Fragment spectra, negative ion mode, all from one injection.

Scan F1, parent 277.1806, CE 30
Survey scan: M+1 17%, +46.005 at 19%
277.182 <100> (precursor), 59.014 <34> (C2H3O2-),
172.096 <11>, 202.971 <11>
-> Composition C17H25O3-; not identified further. tR 20.0 min.

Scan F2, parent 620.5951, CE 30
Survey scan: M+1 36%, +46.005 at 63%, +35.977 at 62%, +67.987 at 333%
620.599 <100> (precursor), 378.374 <89> (C25H48NO-),
223.207 <24> (C15H27O-), 590.589 <23> (C39H76NO2-),
352.358 <21> (C23H46NO-), 335.331 <21>,
249.222 <20> (C17H29O-), 353.341 <16>,
588.575 <15>, 394.371 <12>
-> [M-H]- of Cer 40:1;O2, C40H79NO3. tR 18.3 min.

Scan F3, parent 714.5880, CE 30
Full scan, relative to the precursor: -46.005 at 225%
121.029 <100> (C7H5O2-), 91.003 <51> (C2H3O4-),
89.024 <25> (C3H5O3-), 622.579 <17> (C39H76NO4-),
267.232 <14> (C17H31O2-), 617.182 <12>,
83.908 <11>
-> Composition C41H80NO8-; not identified further. Another ion of the same compound would help confirm this. tR 17.2 min.

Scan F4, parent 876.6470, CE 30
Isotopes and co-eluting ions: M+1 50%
301.216 <100> (C20H29O2-), 395.391 <61>,
168.042 <20> (C4H11NO4P-), 876.652 <17> (precursor),
257.228 <15> (C19H29-), 756.183 <13>,
289.320 <12>, 165.811 <11>,
100.935 <11>, 267.017 <11>
-> C51H91NO8P-; most likely C51H92NO8P as [M-H]-. No structure assigned. Likely class: Glycerophospholipids. tR 18.6 min.

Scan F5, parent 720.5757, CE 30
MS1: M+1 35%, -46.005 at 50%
112.985 <100> (C2F3O2-), 83.025 <14>,
110.067 <3>, 203.996 <3>,
254.870 <3>, 219.840 <3>
-> Composition C41H77F3NO5-; not identified further. Likely class: Sphingolipids. Another ion of the same compound would help confirm this. tR 17.8 min.

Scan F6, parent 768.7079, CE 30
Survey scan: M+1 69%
708.686 <100> (C45H90NO4-), 709.692 <15>,
568.051 <11>, 348.049 <11>,
202.216 <10>
-> Composition C47H94NO6-; not identified further. Likely class: Sphingolipids. tR 20.1 min.

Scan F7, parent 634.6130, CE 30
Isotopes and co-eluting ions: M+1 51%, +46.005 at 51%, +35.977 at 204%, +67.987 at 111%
634.615 <100> (precursor), 392.389 <92> (C26H50NO-),
223.207 <26> (C15H27O-), 366.374 <22> (C24H48NO-),
604.606 <22>, 349.347 <20> (C24H45O-),
249.222 <20> (C17H29O-), 408.385 <15> (C26H50NO2-),
602.590 <12>, 367.357 <12>
-> C41H80NO3-; most likely C41H81NO3 as [M-H]-. No structure assigned. Likely class: Sphingolipids. tR 18.8 min.

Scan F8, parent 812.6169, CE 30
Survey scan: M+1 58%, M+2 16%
279.233 <100> (C18H31O2-), 353.343 <39> (C23H45O2-),
812.618 <11> (precursor), 279.269 <7> (C19H35O-),
281.247 <6>, 280.236 <6>,
293.248 <5> (C19H33O2-), 501.836 <4>,
97.950 <4>
-> C46H87NO8P-; most likely C46H88NO8P as [M-H]-. No structure assigned. Likely class: Glycerophospholipids. tR 18.0 min.

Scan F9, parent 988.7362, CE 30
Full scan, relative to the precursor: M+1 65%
301.217 <100> (C20H29O2-), 988.738 <49> (precursor),
269.249 <42> (C17H33O2-), 305.247 <20>,
257.230 <12>, 268.958 <10>,
128.941 <9>
-> C58H103NO9P-; most likely C58H104NO9P as [M-H]-. No structure assigned. Likely class: Glycerophospholipids. tR 17.7 min.
Ranked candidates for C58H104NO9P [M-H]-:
  CCC=CCC=CCC=CCC=CCC=CCCCC(=O)OC(COC(=O)CCCCCCCCCCCCCCCC)COP(=O)(O)OCCNC(=O)CCCCCCCCCCCCCCC, p=9%
  CCC=CCC=CCC=CCC=CCC=CCCCC(=O)OCC(COP(=O)(O)OCCNC(=O)CCCCCCCCCCCCCCC)OC(=O)CCCCCCCCCCCCCCCC, p=5%
  other, p=86%

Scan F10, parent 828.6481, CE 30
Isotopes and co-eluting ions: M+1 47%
281.248 <100> (C18H33O2-), 367.358 <31> (C24H47O2-),
253.218 <28> (C16H29O2-), 828.645 <20> (precursor),
309.283 <18>, 267.234 <16>,
394.758 <15>, 281.039 <13>,
785.281 <13>
-> C47H91NO8P-; most likely C47H92NO8P as [M-H]-. No structure assigned. Likely class: Glycerophospholipids. tR 19.1 min.

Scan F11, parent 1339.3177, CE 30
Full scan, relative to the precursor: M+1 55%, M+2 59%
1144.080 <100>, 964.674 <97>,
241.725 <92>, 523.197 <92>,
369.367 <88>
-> Unknown. tR 17.3 min.

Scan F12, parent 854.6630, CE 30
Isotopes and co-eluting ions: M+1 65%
279.233 <100> (C18H31O2-), 395.390 <36> (C26H51O2-),
854.664 <12> (precursor), 280.238 <6>,
411.386 <5>, 396.390 <5>,
202.031 <4>
-> C49H93NO8P-; most likely C49H94NO8P as [M-H]-. No structure assigned. Likely class: Glycerophospholipids. tR 19.2 min.

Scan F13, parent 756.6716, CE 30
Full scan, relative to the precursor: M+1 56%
696.651 <100> (C43H86NO5-), 121.029 <29>,
697.653 <16>, 383.353 <9> (C24H47O3-),
411.384 <8>, 438.393 <5>,
426.398 <5>, 466.425 <4>,
454.427 <4>, 337.349 <3>
-> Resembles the [M+CH3COO]- spectrum of Cer 42:0;O4 (m/z 742.6566); the precursor differs by +CH2. 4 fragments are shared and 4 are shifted. That gives C43H87NO5 ([M+CH3COO]-). The link is tentative. tR 18.8 min.

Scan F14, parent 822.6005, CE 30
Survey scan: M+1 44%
303.233 <100> (C20H31O2-), 339.327 <45> (C22H43O2-),
822.600 <12> (precursor), 304.236 <6>,
303.276 <6>, 681.790 <4>,
311.073 <4>, 376.430 <3>,
186.181 <3>
-> C47H85NO8P-; most likely C47H86NO8P as [M-H]-. No structure assigned. Likely class: Glycerophospholipids. tR 17.0 min.

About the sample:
Source: Caenorhabditis elegans
Instrument: Thermo Orbitrap ID-X Tribrid
Sample metadata: material: whole worms (day 1 adults); method: negative mode lipidomics, C18; time: day 1 adult; medium: NGM plates with OP50, 51 mM NaCl; genotype: osm-8(dr170) mutant; chromatography: Reversed phase; Thermo Accucore Vanquish C18+ UHPLC (100 x 2.1mm, 1.5um)
Data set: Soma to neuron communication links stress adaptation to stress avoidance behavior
